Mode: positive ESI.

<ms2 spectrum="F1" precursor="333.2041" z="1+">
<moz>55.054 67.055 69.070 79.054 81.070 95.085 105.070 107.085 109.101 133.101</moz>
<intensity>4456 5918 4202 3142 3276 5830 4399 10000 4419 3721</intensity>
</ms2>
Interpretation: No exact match. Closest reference: 7-ethenyl-1,4a,7-trimethyl-6-oxo-2,3,4,8,8a,9,10,10a-octahydrophenanthrene-1-carboxylic acid, C=CC1(C)CC2CCC3C(C)(C(=O)O)CCCC3(C)C2=CC1=O ([M+H]+ 317.2111), shifted by +15.9949 (+O). Formula C20H28O4, [M+H]+. The formula is firmer than the structure. Retention 9.5 min.
Peak assignments: m/z 55.054 C4H7+; m/z 67.055 C5H7+; m/z 69.070 C5H9+; m/z 79.054 C6H7+; m/z 81.070 C6H9+; m/z 95.085 C7H11+; m/z 105.070 C8H9+; m/z 107.085 C8H11+; m/z 109.101 C8H13+; m/z 133.101 C10H13+

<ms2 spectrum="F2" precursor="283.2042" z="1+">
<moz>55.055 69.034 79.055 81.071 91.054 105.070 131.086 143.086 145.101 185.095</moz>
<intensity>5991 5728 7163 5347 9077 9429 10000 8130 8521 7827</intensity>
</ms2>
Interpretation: Ion formula C20H27O+; adduct and structure open. (p = 0.98). Retention 9.5 min.
Structure candidates for C20H26O [M+H]+, most likely first: CC(C=CC=C(C)C1=CC2=C(C1)C(C)(C)CCC2)=CC=O, p=28%; 3,4-didehydroretinal, CC(C=CC=C(C)C=CC1=C(C)C=CCC1(C)C)=CC=O, p=24%; something else, p=48%
Peak assignments: m/z 55.055 C4H7+; m/z 69.034 C4H5O+; m/z 79.055 C6H7+; m/z 81.071 C6H9+; m/z 91.054 C7H7+; m/z 105.070 C8H9+; m/z 131.086 C10H11+; m/z 143.086 C11H11+; m/z 145.101 C11H13+; m/z 185.095 C13H13O+ (loss of C7H14)

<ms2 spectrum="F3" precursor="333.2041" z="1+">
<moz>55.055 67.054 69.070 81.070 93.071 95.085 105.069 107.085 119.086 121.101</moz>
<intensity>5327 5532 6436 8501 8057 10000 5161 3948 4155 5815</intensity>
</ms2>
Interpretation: Likely formula C20H28O4 ([M+H]+, ion C20H29O4+). (p = 0.91). Retention 9.5 min.
Peak assignments: m/z 55.055 C4H7+; m/z 67.054 C5H7+; m/z 69.070 C5H9+; m/z 81.070 C6H9+; m/z 93.071 C7H9+; m/z 95.085 C7H11+; m/z 105.069 C8H9+; m/z 107.085 C8H11+; m/z 119.086 C9H11+

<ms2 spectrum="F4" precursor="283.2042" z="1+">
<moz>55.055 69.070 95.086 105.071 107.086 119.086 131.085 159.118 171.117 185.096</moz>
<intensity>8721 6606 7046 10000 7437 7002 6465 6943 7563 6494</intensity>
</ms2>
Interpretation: Ion formula C20H27O+; adduct and structure open. (p = 0.91). Retention 9.5 min.
Peak assignments: m/z 55.055 C4H7+; m/z 69.070 C5H9+; m/z 95.086 C7H11+; m/z 105.071 C8H9+; m/z 107.086 C8H11+; m/z 119.086 C9H11+; m/z 131.085 C10H11+; m/z 159.118 C12H15+; m/z 171.117 C13H15+; m/z 185.096 C13H13O+ (loss of C7H14)

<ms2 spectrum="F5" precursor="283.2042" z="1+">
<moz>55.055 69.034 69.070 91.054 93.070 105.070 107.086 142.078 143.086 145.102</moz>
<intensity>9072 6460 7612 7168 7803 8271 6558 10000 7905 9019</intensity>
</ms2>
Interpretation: Ion formula C20H27O+; adduct and structure open. (p = 0.91). Retention 9.5 min.
Peak assignments: m/z 55.055 C4H7+; m/z 69.034 C4H5O+; m/z 69.070 C5H9+; m/z 91.054 C7H7+; m/z 93.070 C7H9+; m/z 105.070 C8H9+; m/z 107.086 C8H11+; m/z 142.078 C11H10+•; m/z 143.086 C11H11+; m/z 145.102 C11H13+

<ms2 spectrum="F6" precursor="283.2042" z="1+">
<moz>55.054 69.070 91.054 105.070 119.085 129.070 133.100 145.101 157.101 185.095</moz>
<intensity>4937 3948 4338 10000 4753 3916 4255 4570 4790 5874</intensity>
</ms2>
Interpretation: Ion formula C20H27O+; adduct and structure open. (p = 0.91). Retention 9.6 min.
Peak assignments: m/z 55.054 C4H7+; m/z 69.070 C5H9+; m/z 91.054 C7H7+; m/z 105.070 C8H9+; m/z 119.085 C9H11+; m/z 129.070 C10H9+; m/z 145.101 C11H13+; m/z 157.101 C12H13+; m/z 185.095 C13H13O+ (loss of C7H14)

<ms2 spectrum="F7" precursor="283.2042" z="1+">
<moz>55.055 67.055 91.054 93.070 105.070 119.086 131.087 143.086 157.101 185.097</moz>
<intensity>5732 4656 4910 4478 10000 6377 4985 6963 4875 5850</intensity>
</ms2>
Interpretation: Ion formula C20H27O+; adduct and structure open. (p = 0.91). Retention 9.6 min.
Peak assignments: m/z 55.055 C4H7+; m/z 67.055 C5H7+; m/z 91.054 C7H7+; m/z 93.070 C7H9+; m/z 105.070 C8H9+; m/z 119.086 C9H11+; m/z 143.086 C11H11+; m/z 157.101 C12H13+; m/z 185.097 C13H13O+ (loss of C7H14)

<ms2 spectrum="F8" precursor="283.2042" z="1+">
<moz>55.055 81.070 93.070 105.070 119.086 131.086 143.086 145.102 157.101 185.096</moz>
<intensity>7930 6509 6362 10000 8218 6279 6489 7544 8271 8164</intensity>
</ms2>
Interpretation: Ion formula C20H27O+; adduct and structure open. (p = 0.91). Retention 9.6 min.
Peak assignments: m/z 55.055 C4H7+; m/z 81.070 C6H9+; m/z 93.070 C7H9+; m/z 105.070 C8H9+; m/z 119.086 C9H11+; m/z 131.086 C10H11+; m/z 143.086 C11H11+; m/z 145.102 C11H13+; m/z 157.101 C12H13+; m/z 185.096 C13H13O+ (loss of C7H14)

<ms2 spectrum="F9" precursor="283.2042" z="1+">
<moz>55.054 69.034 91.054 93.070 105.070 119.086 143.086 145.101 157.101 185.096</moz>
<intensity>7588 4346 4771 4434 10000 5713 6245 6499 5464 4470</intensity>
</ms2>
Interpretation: Ion formula C20H27O+; adduct and structure open. (p = 0.91). Retention 9.6 min.
Peak assignments: m/z 55.054 C4H7+; m/z 69.034 C4H5O+; m/z 91.054 C7H7+; m/z 93.070 C7H9+; m/z 105.070 C8H9+; m/z 119.086 C9H11+; m/z 143.086 C11H11+; m/z 145.101 C11H13+; m/z 157.101 C12H13+; m/z 185.096 C13H13O+ (loss of C7H14)

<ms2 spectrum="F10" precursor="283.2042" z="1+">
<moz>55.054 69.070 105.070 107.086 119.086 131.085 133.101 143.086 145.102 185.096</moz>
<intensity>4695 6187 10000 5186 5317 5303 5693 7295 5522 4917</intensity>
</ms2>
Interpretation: Ion formula C20H27O+; adduct and structure open. (p = 0.91). Retention 9.7 min.
Peak assignments: m/z 55.054 C4H7+; m/z 69.070 C5H9+; m/z 105.070 C8H9+; m/z 107.086 C8H11+; m/z 119.086 C9H11+; m/z 131.085 C10H11+; m/z 133.101 C10H13+; m/z 143.086 C11H11+; m/z 145.102 C11H13+; m/z 185.096 C13H13O+ (loss of C7H14)

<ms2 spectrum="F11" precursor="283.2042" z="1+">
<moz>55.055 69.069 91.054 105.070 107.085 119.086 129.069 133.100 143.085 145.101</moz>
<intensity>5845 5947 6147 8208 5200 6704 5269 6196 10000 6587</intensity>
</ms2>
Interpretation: Ion formula C20H27O+; adduct and structure open. (p = 0.91). Retention 9.7 min.
Peak assignments: m/z 55.055 C4H7+; m/z 69.069 C5H9+; m/z 91.054 C7H7+; m/z 105.070 C8H9+; m/z 107.085 C8H11+; m/z 119.086 C9H11+; m/z 129.069 C10H9+; m/z 143.085 C11H11+; m/z 145.101 C11H13+

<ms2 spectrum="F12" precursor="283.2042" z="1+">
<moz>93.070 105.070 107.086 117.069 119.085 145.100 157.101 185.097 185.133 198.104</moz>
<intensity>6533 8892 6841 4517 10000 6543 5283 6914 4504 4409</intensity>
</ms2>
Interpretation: Ion formula C20H27O+; adduct and structure open. (p = 0.91). Retention 9.7 min.
Peak assignments: m/z 93.070 C7H9+; m/z 105.070 C8H9+; m/z 107.086 C8H11+; m/z 117.069 C9H9+; m/z 119.085 C9H11+; m/z 157.101 C12H13+; m/z 185.097 C13H13O+ (loss of C7H14); m/z 185.133 C14H17+ (loss of C6H10O); m/z 198.104 C14H14O+•

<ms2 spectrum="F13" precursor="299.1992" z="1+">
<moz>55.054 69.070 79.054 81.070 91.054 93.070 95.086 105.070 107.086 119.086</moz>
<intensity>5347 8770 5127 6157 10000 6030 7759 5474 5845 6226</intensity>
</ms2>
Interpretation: Ion formula C20H27O2+; adduct and structure open. (p = 1.00). Retention 9.7 min.
Structure candidates for C20H26O2 [M+H]+, most likely first: Norethindrone, C#CC1(O)CCC2C3CCC4=CC(=O)CCC4C3CCC21C, p=45%; CC=C(C)C=CC=C(C)C=CC1=C(C)C(=O)C(O)=CC1(C)C, p=8%; CC(=O)C(C)=CC=CC=CC=CC1=C(C)C(=O)CCC1(C)C, p=6%; 4-oxoretinal, CC(C=CC=C(C)C=CC1=C(C)C(=O)CCC1(C)C)=CC=O, p=4%; something else, p=37%
Peak assignments: m/z 55.054 C4H7+; m/z 69.070 C5H9+; m/z 79.054 C6H7+; m/z 81.070 C6H9+; m/z 91.054 C7H7+; m/z 93.070 C7H9+; m/z 95.086 C7H11+; m/z 105.070 C8H9+; m/z 107.086 C8H11+; m/z 119.086 C9H11+

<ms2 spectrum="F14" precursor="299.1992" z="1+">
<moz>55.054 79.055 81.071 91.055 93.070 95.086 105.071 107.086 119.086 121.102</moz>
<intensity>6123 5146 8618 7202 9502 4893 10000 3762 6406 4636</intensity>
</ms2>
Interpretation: Ion formula C20H27O2+; adduct and structure open. (p = 1.00). Retention 9.7 min.
Peak assignments: m/z 55.054 C4H7+; m/z 79.055 C6H7+; m/z 81.071 C6H9+; m/z 91.055 C7H7+; m/z 93.070 C7H9+; m/z 95.086 C7H11+; m/z 105.071 C8H9+; m/z 107.086 C8H11+; m/z 119.086 C9H11+

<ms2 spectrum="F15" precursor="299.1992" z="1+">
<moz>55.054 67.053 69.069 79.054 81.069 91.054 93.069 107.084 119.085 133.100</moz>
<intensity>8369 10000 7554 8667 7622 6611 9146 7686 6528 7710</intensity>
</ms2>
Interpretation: Ion formula C20H27O2+; adduct and structure open. (p = 1.00). Retention 9.8 min.
Peak assignments: m/z 55.054 C4H7+; m/z 67.053 C5H7+; m/z 69.069 C5H9+; m/z 79.054 C6H7+; m/z 81.069 C6H9+; m/z 91.054 C7H7+; m/z 93.069 C7H9+; m/z 119.085 C9H11+

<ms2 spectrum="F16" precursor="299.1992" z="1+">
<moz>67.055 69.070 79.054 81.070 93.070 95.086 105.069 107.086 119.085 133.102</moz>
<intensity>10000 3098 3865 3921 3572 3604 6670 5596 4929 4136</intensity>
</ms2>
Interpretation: Ion formula C20H27O2+; adduct and structure open. (p = 0.99). Retention 9.8 min.
Peak assignments: m/z 67.055 C5H7+; m/z 69.070 C5H9+; m/z 79.054 C6H7+; m/z 81.070 C6H9+; m/z 93.070 C7H9+; m/z 95.086 C7H11+; m/z 105.069 C8H9+; m/z 107.086 C8H11+; m/z 119.085 C9H11+; m/z 133.102 C10H13+

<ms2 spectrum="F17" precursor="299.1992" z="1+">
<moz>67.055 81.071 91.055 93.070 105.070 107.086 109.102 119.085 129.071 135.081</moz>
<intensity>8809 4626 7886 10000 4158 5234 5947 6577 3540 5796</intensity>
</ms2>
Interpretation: Ion formula C20H27O2+; adduct and structure open. (p = 1.00). Retention 9.8 min.
Structure candidates for C20H26O2 [M+H]+, most likely first: Norethynodrel, C#CC1(O)CCC2C3CCC4=C(CCC(=O)C4)C3CCC21C, p=15%; Norethindrone, C#CC1(O)CCC2C3CCC4=CC(=O)CCC4C3CCC21C, p=7%; something else, p=78%
Peak assignments: m/z 67.055 C5H7+; m/z 81.071 C6H9+; m/z 91.055 C7H7+; m/z 93.070 C7H9+; m/z 105.070 C8H9+; m/z 107.086 C8H11+; m/z 109.102 C8H13+; m/z 119.085 C9H11+; m/z 129.071 C10H9+; m/z 135.081 C9H11O+

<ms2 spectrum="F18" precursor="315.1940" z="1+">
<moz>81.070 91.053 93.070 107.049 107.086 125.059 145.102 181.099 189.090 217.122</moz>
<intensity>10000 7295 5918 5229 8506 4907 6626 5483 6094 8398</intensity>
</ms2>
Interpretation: Ion formula C20H27O3+; adduct and structure open. (p = 1.00). Retention 9.8 min.
Peak assignments: m/z 81.070 C6H9+; m/z 93.070 C7H9+; m/z 107.049 C7H7O+; m/z 107.086 C8H11+; m/z 145.102 C11H13+; m/z 189.090 C12H13O2+; m/z 217.122 C14H17O2+ (loss of C6H10O)

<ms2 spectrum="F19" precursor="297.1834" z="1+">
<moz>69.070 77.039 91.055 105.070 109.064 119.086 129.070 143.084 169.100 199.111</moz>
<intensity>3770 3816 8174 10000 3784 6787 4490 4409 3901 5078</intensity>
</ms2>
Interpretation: Ion formula C20H25O2+; adduct and structure open. (p = 0.99). Retention 9.9 min.
Structure candidates for C20H24O2 [M+H]+, most likely first: Exemestane, C=C1CC2C(CCC3(C)C(=O)CCC23)C2(C)C=CC(=O)C=C12, p=24%; something else, p=76%
Peak assignments: m/z 69.070 C5H9+; m/z 77.039 C6H5+; m/z 105.070 C8H9+; m/z 119.086 C9H11+; m/z 129.070 C10H9+

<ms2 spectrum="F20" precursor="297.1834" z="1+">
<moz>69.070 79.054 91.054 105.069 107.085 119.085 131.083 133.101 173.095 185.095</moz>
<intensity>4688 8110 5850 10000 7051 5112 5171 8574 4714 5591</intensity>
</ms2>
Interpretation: Ion formula C20H25O2+; adduct and structure open. (p = 1.00). Retention 9.9 min.
Peak assignments: m/z 69.070 C5H9+; m/z 79.054 C6H7+; m/z 91.054 C7H7+; m/z 105.069 C8H9+; m/z 107.085 C8H11+; m/z 119.085 C9H11+; m/z 133.101 C10H13+; m/z 185.095 C13H13O+

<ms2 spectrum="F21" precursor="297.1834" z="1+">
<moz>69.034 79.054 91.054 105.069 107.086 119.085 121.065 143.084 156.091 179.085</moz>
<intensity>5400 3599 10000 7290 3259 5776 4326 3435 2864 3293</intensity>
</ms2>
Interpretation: Ion formula C20H25O2+; adduct and structure open. (p = 1.00). Retention 9.9 min.
Structure candidates for C20H24O2 [M+H]+, most likely first: Exemestane, C=C1CC2C(CCC3(C)C(=O)CCC23)C2(C)C=CC(=O)C=C12, p=32%; something else, p=68%
Peak assignments: m/z 69.034 C4H5O+; m/z 79.054 C6H7+; m/z 91.054 C7H7+; m/z 105.069 C8H9+; m/z 107.086 C8H11+; m/z 119.085 C9H11+; m/z 121.065 C8H9O+; m/z 179.085 C14H11+

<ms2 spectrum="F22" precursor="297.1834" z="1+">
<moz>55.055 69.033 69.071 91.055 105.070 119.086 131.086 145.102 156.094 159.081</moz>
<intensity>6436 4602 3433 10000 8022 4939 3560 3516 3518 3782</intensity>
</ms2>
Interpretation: Ion formula C20H25O2+; adduct and structure open. (p = 0.99). Retention 10.0 min.
Peak assignments: m/z 69.033 C4H5O+; m/z 69.071 C5H9+; m/z 91.055 C7H7+; m/z 105.070 C8H9+; m/z 119.086 C9H11+; m/z 131.086 C10H11+; m/z 145.102 C11H13+; m/z 159.081 C11H11O+

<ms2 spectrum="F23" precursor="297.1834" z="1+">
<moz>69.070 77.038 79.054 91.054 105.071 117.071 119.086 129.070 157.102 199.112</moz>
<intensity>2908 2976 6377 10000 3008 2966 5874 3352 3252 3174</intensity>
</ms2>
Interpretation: Ion formula C20H25O2+; adduct and structure open. (p = 1.00). Retention 10.0 min.
Peak assignments: m/z 69.070 C5H9+; m/z 77.038 C6H5+; m/z 79.054 C6H7+; m/z 91.054 C7H7+; m/z 105.071 C8H9+; m/z 117.071 C9H9+; m/z 119.086 C9H11+; m/z 129.070 C10H9+; m/z 157.102 C12H13+; m/z 199.112 C14H15O+ (loss of C6H10O)

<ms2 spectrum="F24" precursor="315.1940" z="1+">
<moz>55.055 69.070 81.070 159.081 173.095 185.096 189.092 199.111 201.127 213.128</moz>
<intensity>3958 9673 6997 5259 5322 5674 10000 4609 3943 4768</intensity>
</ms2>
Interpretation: Ion formula C20H27O3+; adduct and structure open. (p = 1.00). Retention 10.0 min.
Peak assignments: m/z 55.055 C4H7+; m/z 69.070 C5H9+; m/z 81.070 C6H9+; m/z 159.081 C11H11O+; m/z 173.095 C12H13O+; m/z 185.096 C13H13O+; m/z 189.092 C12H13O2+; m/z 199.111 C14H15O+; m/z 201.127 C14H17O+; m/z 213.128 C15H17O+

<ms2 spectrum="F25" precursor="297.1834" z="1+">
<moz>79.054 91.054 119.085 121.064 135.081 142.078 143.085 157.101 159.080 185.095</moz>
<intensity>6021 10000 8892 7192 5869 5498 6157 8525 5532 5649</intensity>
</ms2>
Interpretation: Ion formula C20H25O2+; adduct and structure open. (p = 0.94). Retention 10.0 min.
Peak assignments: m/z 79.054 C6H7+; m/z 91.054 C7H7+; m/z 119.085 C9H11+; m/z 121.064 C8H9O+; m/z 135.081 C9H11O+; m/z 142.078 C11H10+•; m/z 143.085 C11H11+; m/z 157.101 C12H13+; m/z 159.080 C11H11O+

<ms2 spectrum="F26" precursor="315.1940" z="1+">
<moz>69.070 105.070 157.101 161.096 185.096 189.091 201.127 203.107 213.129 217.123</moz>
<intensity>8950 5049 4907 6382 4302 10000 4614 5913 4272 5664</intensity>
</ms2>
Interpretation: Ion formula C20H27O3+; adduct and structure open. (p = 1.00). Retention 10.0 min.
Peak assignments: m/z 69.070 C5H9+; m/z 105.070 C8H9+; m/z 157.101 C12H13+; m/z 161.096 C11H13O+; m/z 185.096 C13H13O+; m/z 189.091 C12H13O2+; m/z 201.127 C14H17O+; m/z 203.107 C13H15O2+; m/z 217.123 C14H17O2+ (loss of C6H10O)

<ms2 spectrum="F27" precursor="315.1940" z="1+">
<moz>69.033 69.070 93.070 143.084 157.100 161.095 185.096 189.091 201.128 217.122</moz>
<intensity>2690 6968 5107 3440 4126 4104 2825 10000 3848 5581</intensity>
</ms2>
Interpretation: Ion formula C20H27O3+; adduct and structure open. (p = 1.00). Retention 10.0 min.
Peak assignments: m/z 69.033 C4H5O+; m/z 69.070 C5H9+; m/z 93.070 C7H9+; m/z 161.095 C11H13O+; m/z 185.096 C13H13O+; m/z 189.091 C12H13O2+; m/z 201.128 C14H17O+; m/z 217.122 C14H17O2+ (loss of C6H10O)

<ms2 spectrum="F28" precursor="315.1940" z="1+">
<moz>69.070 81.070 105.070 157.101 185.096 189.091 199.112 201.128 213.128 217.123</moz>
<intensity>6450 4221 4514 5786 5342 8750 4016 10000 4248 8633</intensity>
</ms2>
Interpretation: Ion formula C20H27O3+; adduct and structure open. (p = 0.92). Retention 10.1 min.
Peak assignments: m/z 69.070 C5H9+; m/z 81.070 C6H9+; m/z 105.070 C8H9+; m/z 157.101 C12H13+; m/z 185.096 C13H13O+; m/z 189.091 C12H13O2+; m/z 199.112 C14H15O+; m/z 201.128 C14H17O+; m/z 213.128 C15H17O+; m/z 217.123 C14H17O2+ (loss of C6H10O)

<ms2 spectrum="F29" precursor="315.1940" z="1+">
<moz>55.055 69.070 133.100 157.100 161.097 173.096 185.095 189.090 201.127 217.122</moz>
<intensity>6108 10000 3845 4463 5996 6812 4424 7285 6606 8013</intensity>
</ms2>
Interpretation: Ion formula C20H27O3+; adduct and structure open. (p = 1.00). Retention 10.1 min.
Peak assignments: m/z 55.055 C4H7+; m/z 69.070 C5H9+; m/z 133.100 C10H13+; m/z 157.100 C12H13+; m/z 161.097 C11H13O+; m/z 173.096 C12H13O+; m/z 189.090 C12H13O2+; m/z 201.127 C14H17O+; m/z 217.122 C14H17O2+ (loss of C6H10O)

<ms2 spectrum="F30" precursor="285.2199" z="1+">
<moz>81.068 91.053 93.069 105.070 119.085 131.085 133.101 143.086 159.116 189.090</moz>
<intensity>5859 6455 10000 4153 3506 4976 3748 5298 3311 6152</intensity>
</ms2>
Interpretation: Ion formula C20H29O+; adduct and structure open. (p = 1.00). Retention 10.1 min.
Structure candidates for C20H28O [M+H]+, most likely first: Lynestrenol, C#CC1(O)CCC2C3CCC4=CCCCC4C3CCC21C, p=24%; 3,4-didehydro retinol, CC(C=CC1=C(C)C=CCC1(C)C)=CC=CC(C)=CCO, p=7%; Cingestol, C#CC1(O)CCC2C3CC=C4CCCCC4C3CCC21C, p=7%; something else, p=62%
Peak assignments: m/z 93.069 C7H9+; m/z 105.070 C8H9+; m/z 119.085 C9H11+; m/z 131.085 C10H11+; m/z 133.101 C10H13+; m/z 143.086 C11H11+; m/z 159.116 C12H15+

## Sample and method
Source: Sandwithia guyanensis
Instrument: 6520 Quadrupole Time-of-Flight LC/MS
Preparation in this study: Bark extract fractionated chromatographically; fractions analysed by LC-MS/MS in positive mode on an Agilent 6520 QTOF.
Material: bark
Fraction: F5
Dataset: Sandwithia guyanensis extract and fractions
